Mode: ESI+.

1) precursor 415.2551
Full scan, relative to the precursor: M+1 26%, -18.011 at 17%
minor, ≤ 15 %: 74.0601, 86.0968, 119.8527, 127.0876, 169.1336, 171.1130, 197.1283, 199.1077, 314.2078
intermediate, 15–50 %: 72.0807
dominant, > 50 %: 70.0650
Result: Likely formula C19H34N4O6 ([M+H]+, ion C19H35N4O6+). Class: Polypeptides. Retention 3.9 min. Energy setting: 50.
Annotated peaks: 70.0650 = C4H8N+; 72.0807 = C4H10N+; 74.0601 = C3H8NO+; 169.1336 = C9H17N2O+; 171.1130 = C8H15N2O2+; 197.1283 = C10H17N2O2+; 199.1077 = C9H15N2O3+
Ranked candidates for C19H34N4O6 [M+H]+: CC(C)C(NC(=O)C(NC(=O)C1CCCN1C(=O)C(N)C(C)O)C(C)C)C(=O)O (in silico), p=0.21; not listed, p=0.79

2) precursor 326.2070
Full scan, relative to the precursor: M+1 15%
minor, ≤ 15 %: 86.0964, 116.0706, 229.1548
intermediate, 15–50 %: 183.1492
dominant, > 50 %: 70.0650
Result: Likely formula C16H27N3O4 ([M+H]+, ion C16H28N3O4+). Retention 3.9 min. Energy setting: 50.
Annotated peaks: 70.0650 = C4H8N+; 86.0964 = C5H12N+; 116.0706 = C5H10NO2+; 183.1492 = C10H19N2O+; 229.1548 = C11H21N2O3+ (C5H7NO lost)
Ranked candidates for C16H27N3O4 [M+H]+: Pro-Ile-Pro, CCC(C)C(NC(=O)C1CCCN1)C(=O)N1CCCC1C(=O)O, p=0.16; Ile-Pro-Pro, CCC(C)C(N)C(=O)N1CCCC1C(=O)N1CCCC1C(=O)O, p=0.08; Pro-Leu-Pro, CC(C)CC(NC(=O)C1CCCN1)C(=O)N1CCCC1C(=O)O, p=0.07; not listed, p=0.69

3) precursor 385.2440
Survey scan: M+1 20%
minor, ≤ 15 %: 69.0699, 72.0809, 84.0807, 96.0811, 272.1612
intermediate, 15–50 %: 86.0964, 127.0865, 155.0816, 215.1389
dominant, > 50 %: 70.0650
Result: Likely formula C18H32N4O5 ([M+H]+, ion C18H33N4O5+). Retention 3.9 min. Energy setting: 50.
Annotated peaks: 70.0650 = C4H8N+; 86.0964 = C5H12N+; 127.0865 = C6H11N2O+; 155.0816 = C7H11N2O2+; 215.1389 = C10H19N2O3+
Ranked candidates for C18H32N4O5 [M+H]+: CCC(C)C(N)C(=O)NCC(=O)N1CCCC1C(=O)NC(C(=O)O)C(C)C (in silico), p=0.12; not listed, p=0.88

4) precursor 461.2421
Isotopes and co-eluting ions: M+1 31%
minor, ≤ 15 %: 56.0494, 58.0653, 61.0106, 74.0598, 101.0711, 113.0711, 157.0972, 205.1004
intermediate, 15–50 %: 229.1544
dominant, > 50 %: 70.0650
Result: Ion formula C20H37N4O6S+; adduct and structure open. Class: Carboxylic acids and derivatives. Retention 3.9 min. Energy setting: 50.
Annotated peaks: 56.0494 = C3H6N+; 70.0650 = C4H8N+; 74.0598 = C3H8NO+; 101.0711 = C4H9N2O+; 157.0972 = C7H13N2O2+; 229.1544 = C11H21N2O3+

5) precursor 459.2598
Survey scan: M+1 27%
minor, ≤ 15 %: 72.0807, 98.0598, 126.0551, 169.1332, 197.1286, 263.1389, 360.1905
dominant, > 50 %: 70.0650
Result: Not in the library, but it fragments like Val-pro-pro (CC(C)C(N)C(=O)N1CCCC1C(=O)N1CCCC1C(=O)O) offset by +147.0684 = +C9H9NO. So [M+H]+ of C24H34N4O5. Retention 3.9 min. Energy setting: 50.
Annotated peaks: 70.0650 = C4H8N+; 72.0807 = C4H10N+; 98.0598 = C5H8NO+; 169.1332 = C9H17N2O+; 263.1389 = C14H19N2O3+; 360.1905 = C19H26N3O4+ (C5H9NO lost)

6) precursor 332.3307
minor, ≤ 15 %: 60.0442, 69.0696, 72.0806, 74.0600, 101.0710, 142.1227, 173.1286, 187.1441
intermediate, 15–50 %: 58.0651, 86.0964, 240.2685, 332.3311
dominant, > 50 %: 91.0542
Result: Benzyl-dimethyl-tetradecylammonium, CCCCCCCCCCCCCC[N+](C)(C)Cc1ccccc1 or a close isomer (C23H42N, [M]+). Class: Benzene and substituted derivatives. Retention 3.9 min. Energy setting: 50.
Annotated peaks: 58.0651 = C3H8N+; 86.0964 = C5H12N+; 91.0542 = C7H7+; 240.2685 = C16H34N+ (C7H8 lost); 332.3311 = C23H42N+ precursor
Ranked candidates for C23H42N [M]+: Benzyl-dimethyl-tetradecylammonium, CCCCCCCCCCCCCC[N+](C)(C)Cc1ccccc1, p=0.92; not listed, p=0.08

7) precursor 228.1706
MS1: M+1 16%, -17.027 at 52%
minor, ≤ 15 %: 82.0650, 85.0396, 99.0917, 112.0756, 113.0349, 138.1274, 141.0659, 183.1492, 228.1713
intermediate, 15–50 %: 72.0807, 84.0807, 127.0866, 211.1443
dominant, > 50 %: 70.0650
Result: Ion formula C11H22N3O2+; adduct and structure open. Retention 3.9 min. Energy setting: 50.
Annotated peaks: 70.0650 = C4H8N+; 72.0807 = C4H10N+; 82.0650 = C5H8N+; 84.0807 = C5H10N+; 85.0396 = C3H5N2O+; 99.0917 = C5H11N2+; 112.0756 = C6H10NO+; 127.0866 = C6H11N2O+; 138.1274 = C9H16N+ (C2H6N2O2 lost); 141.0659 = C6H9N2O2+ (C5H13N lost); 183.1492 = C10H19N2O+ (CH3NO lost); 211.1443 = C11H19N2O2+ (NH3 lost); 228.1713 = C11H22N3O2+ precursor
Ranked candidates for C11H21N3O2 [M+H]+: CC(C)CC1NC(=O)C(CCCN)NC1=O (in silico), p=0.07; 3-(4-aminobutyl)-6-propan-2-ylpiperazine-2,5-dione, CC(C)C1NC(=O)C(CCCCN)NC1=O (in silico), p=0.04; not listed, p=0.89

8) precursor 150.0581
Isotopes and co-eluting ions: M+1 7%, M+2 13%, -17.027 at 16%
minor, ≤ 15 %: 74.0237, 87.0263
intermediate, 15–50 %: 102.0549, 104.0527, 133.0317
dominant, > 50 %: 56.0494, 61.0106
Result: C5H11NO2S, seen as [M+H]+. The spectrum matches Methionine, CSCCC(N)C(=O)O (MSI level 2). Regioisomers cannot be ruled out by MS2. Compound class: Organic acids and derivatives / Carboxylic acids and derivatives. Retention 3.9 min. Energy setting: 50.
Annotated peaks: 56.0494 = C3H6N+ (C2H6O2S lost); 61.0106 = C2H5S+ (C3H7NO2 lost); 74.0237 = C2H4NO2+ (C3H8S lost); 87.0263 = C4H7S+ (CH5NO2 lost); 102.0549 = C4H8NO2+ (CH4S lost); 104.0527 = C4H10NS+ (CH2O2 lost); 133.0317 = C5H9O2S+ (NH3 lost)

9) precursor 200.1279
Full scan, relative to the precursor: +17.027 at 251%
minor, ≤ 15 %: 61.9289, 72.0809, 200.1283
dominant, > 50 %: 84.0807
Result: Ion formula C10H18NO3+; adduct and structure open. Retention 3.9 min. Energy setting: 50.
Annotated peaks: 84.0807 = C5H10N+; 200.1283 = C10H18NO3+ precursor

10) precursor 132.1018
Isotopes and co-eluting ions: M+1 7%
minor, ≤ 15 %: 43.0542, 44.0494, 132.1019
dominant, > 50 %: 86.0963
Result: C6H13NO2, [M+H]+: Leucine or an isomer (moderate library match). CC(C)CC(N)C(=O)O Ambiguous: Norleucine (CCCCC(N)C(=O)O) fits too. (Carboxylic acids and derivatives). Retention 3.9 min. Energy setting: 50.
Annotated peaks: 43.0542 = C3H7+ (C3H7NO2 lost); 44.0494 = C2H6N+ (C4H8O2 lost); 86.0963 = C5H12N+ (CH2O2 lost); 132.1019 = C6H14NO2+ precursor

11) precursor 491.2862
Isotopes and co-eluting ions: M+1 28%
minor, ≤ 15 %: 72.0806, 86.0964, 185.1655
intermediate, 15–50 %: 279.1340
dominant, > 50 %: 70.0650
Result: Likely formula C25H38N4O6 ([M+H]+, ion C25H39N4O6+). Class: Polypeptides. Retention 3.9 min. Energy setting: 50.
Annotated peaks: 70.0650 = C4H8N+; 72.0806 = C4H10N+; 86.0964 = C5H12N+; 279.1340 = C14H19N2O4+
Ranked candidates for C25H38N4O6 [M+H]+: CC(C)CC(NC(=O)C(N)C(C)C)C(=O)N1CCCC1C(=O)NC(Cc1ccc(O)cc1)C(=O)O (in silico), p=0.07; CCC(C)C(NC(=O)C(N)C(C)C)C(=O)N1CCCC1C(=O)NC(Cc1ccc(O)cc1)C(=O)O (in silico), p=0.05; not listed, p=0.88

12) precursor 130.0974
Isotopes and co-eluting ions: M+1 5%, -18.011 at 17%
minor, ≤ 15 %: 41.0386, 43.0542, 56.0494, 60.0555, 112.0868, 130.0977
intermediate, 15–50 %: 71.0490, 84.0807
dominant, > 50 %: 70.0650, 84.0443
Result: Likely formula C5H11N3O ([M+H]+, ion C5H12N3O+). Retention 3.9 min. Energy setting: 50.
Annotated peaks: 56.0494 = C3H6N+ (C2H6N2O lost); 70.0650 = C4H8N+ (CH4N2O lost); 71.0490 = C4H7O+ (CH5N3 lost); 84.0443 = C4H6NO+ (CH6N2 lost); 112.0868 = C5H10N3+ (H2O lost); 130.0977 = C5H12N3O+ precursor
Ranked candidates for C5H11N3O [M+H]+: 4-guanidinobutanal, N=C(N)NCCCC=O, p=0.28; 2-hydroxypyrrolidine-1-carboximidamide, N=C(N)N1CCCC1O, p=0.15; not listed, p=0.57

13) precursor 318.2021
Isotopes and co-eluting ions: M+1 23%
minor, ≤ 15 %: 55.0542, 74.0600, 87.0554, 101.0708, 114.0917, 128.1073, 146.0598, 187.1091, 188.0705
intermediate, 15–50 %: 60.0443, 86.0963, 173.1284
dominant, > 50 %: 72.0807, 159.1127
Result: Likely formula C14H27N3O5 ([M+H]+, ion C14H28N3O5+). Class: Carboxylic acids and derivatives. Retention 3.9 min. Energy setting: 50.
Annotated peaks: 55.0542 = C4H7+; 60.0443 = C2H6NO+; 72.0807 = C4H10N+; 74.0600 = C3H8NO+; 86.0963 = C5H12N+; 87.0554 = C3H7N2O+; 101.0708 = C4H9N2O+; 114.0917 = C6H12NO+; 128.1073 = C7H14NO+; 146.0598 = C9H8NO+; 159.1127 = C7H15N2O2+; 173.1284 = C8H17N2O2+
Ranked candidates for C14H27N3O5 [M+H]+: Ser-Val-Leu, CC(C)CC(NC(=O)C(NC(=O)C(N)CO)C(C)C)C(=O)O, p=0.12; Ser-Leu-Val, CC(C)CC(NC(=O)C(N)CO)C(=O)NC(C(=O)O)C(C)C, p=0.06; Ser-Val-Ile, CCC(C)C(NC(=O)C(NC(=O)C(N)CO)C(C)C)C(=O)O, p=0.04; not listed, p=0.78

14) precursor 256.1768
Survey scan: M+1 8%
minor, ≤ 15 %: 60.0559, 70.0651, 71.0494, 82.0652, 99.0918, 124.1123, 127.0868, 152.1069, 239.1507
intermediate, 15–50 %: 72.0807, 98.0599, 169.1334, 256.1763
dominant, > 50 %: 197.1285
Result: Likely formula C11H21N5O2 ([M+H]+, ion C11H22N5O2+). Class: Carboxylic acids and derivatives. Retention 3.9 min. Energy setting: 50.
Annotated peaks: 70.0651 = C4H8N+; 71.0494 = C4H7O+; 72.0807 = C4H10N+; 82.0652 = C5H8N+; 98.0599 = C5H8NO+; 99.0918 = C5H11N2+; 124.1123 = C8H14N+; 127.0868 = C6H11N2O+; 152.1069 = C9H14NO+; 169.1334 = C9H17N2O+ (C2H5N3O lost); 197.1285 = C10H17N2O2+ (CH5N3 lost); 239.1507 = C11H19N4O2+ (NH3 lost); 256.1763 = C11H22N5O2+ precursor
Ranked candidates for C11H21N5O2 [M+H]+: CC(C)C1NC(=O)C(CCCNC(=N)N)NC1=O (in silico), p=0.20; not listed, p=0.80

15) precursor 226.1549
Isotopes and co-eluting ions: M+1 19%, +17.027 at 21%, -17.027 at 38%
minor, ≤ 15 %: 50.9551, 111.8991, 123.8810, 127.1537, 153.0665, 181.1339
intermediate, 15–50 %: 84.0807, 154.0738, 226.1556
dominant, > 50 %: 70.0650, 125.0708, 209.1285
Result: Likely formula C11H19N3O2 ([M+H]+, ion C11H20N3O2+). Class: Carboxylic acids and derivatives. Retention 3.9 min. Energy setting: 50.
Annotated peaks: 70.0650 = C4H8N+; 84.0807 = C5H10N+; 125.0708 = C6H9N2O+; 153.0665 = C7H9N2O2+ (C4H11N lost); 154.0738 = C7H10N2O2+•; 181.1339 = C10H17N2O+ (CH3NO lost); 209.1285 = C11H17N2O2+ (NH3 lost); 226.1556 = C11H20N3O2+ precursor
Ranked candidates for C11H19N3O2 [M+H]+: NCCCCC1NC(=O)C2CCCN2C1=O, p=0.30; not listed, p=0.70

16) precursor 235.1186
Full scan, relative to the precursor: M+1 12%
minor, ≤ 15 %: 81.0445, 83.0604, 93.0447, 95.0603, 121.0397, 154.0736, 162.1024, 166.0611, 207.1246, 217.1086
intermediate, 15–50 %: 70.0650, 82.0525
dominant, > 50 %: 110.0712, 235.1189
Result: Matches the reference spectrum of Cyclo(his-pro). Formula C11H14N4O2, ion [M+H]+, structure O=C1NC(Cc2cnc[nH]2)C(=O)N2CCCC12. Belongs to Organic acids and derivatives / Carboxylic acids and derivatives. Retention 3.9 min. Energy setting: 50.
Annotated peaks: 70.0650 = C4H8N+; 81.0445 = C4H5N2+; 83.0604 = C4H7N2+; 93.0447 = C5H5N2+; 95.0603 = C5H7N2+; 110.0712 = C5H8N3+; 121.0397 = C6H5N2O+; 162.1024 = C9H12N3+ (C2H3NO2 lost); 166.0611 = C7H8N3O2+ (C4H7N lost); 207.1246 = C10H15N4O+ (CO lost); 217.1086 = C11H13N4O+ (H2O lost); 235.1189 = C11H15N4O2+ precursor

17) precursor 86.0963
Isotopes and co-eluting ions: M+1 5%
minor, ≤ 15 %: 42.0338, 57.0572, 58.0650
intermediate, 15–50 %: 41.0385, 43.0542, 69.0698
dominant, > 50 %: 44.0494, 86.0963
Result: Ion formula C5H12N+; adduct and structure open. Possibly formed in the source. Retention 3.9 min. Energy setting: 50.
Annotated peaks: 41.0385 = C3H5+ (C2H7N lost); 42.0338 = C2H4N+ (C3H8 lost); 43.0542 = C3H7+ (C2H5N lost); 44.0494 = C2H6N+ (C3H6 lost); 69.0698 = C5H9+ (NH3 lost); 86.0963 = C5H12N+ precursor

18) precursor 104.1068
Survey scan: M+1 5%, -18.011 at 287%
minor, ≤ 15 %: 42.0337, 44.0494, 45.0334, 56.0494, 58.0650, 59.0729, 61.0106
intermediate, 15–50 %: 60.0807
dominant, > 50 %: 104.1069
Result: Choline, C5H14NO, [M]+, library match (level 2). SMILES C(O)C[N+](C)(C)C Stereochemistry is not determined. Compound class: Organic nitrogen compounds > Organonitrogen compounds. Retention 3.9 min. Energy setting: 50.
Annotated peaks: 44.0494 = C2H6N+ (C3H8O lost); 45.0334 = C2H5O+ (C3H9N lost); 58.0650 = C3H8N+ dimethyliminium; 60.0807 = C3H10N+ protonated trimethylamine; 104.1069 = C5H14NO+ precursor

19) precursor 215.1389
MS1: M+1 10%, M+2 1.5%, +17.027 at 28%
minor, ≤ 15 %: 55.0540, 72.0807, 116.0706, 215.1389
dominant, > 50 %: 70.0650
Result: [M+H]+ of H-Pro-Val-OH (C10H18N2O3); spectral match. C(=O)(O)C(NC(=O)C1CCCN1)C(C)C. Retention 3.9 min. Energy setting: 50.
Annotated peaks: 55.0540 = C4H7+; 70.0650 = C4H8N+ pyrrolinium (proline/pyrrolidine immonium); 72.0807 = C4H10N+ valine immonium; 116.0706 = C5H10NO2+ (*NC(C(=O)O)C(C)C); 215.1389 = C10H19N2O3+ precursor

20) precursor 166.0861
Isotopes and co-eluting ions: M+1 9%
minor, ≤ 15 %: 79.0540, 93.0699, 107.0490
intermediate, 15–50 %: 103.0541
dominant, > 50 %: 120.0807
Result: [M+H]+, C9H11NO2, c1cccc(CC(N)C(=O)O)c1, Phenylalanine [level 2] Isomers are not excluded. Class: Carboxylic acids and derivatives. Retention 3.9 min. Energy setting: 50.
Annotated peaks: 79.0540 = C6H7+ (C3H5NO2 lost); 93.0699 = C7H9+ (C2H3NO2 lost); 103.0541 = C8H7+ (CH5NO2 lost); 107.0490 = C7H7O+ (C2H5NO lost); 120.0807 = C8H10N+ (CH2O2 lost)

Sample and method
Source: Escherichia coli
Acquired on: Thermo Orbitrap Exploris 240
Dose: 4x MIC
Strain: clinical isolate
Material: culture supernatant
Time: 4 h
Data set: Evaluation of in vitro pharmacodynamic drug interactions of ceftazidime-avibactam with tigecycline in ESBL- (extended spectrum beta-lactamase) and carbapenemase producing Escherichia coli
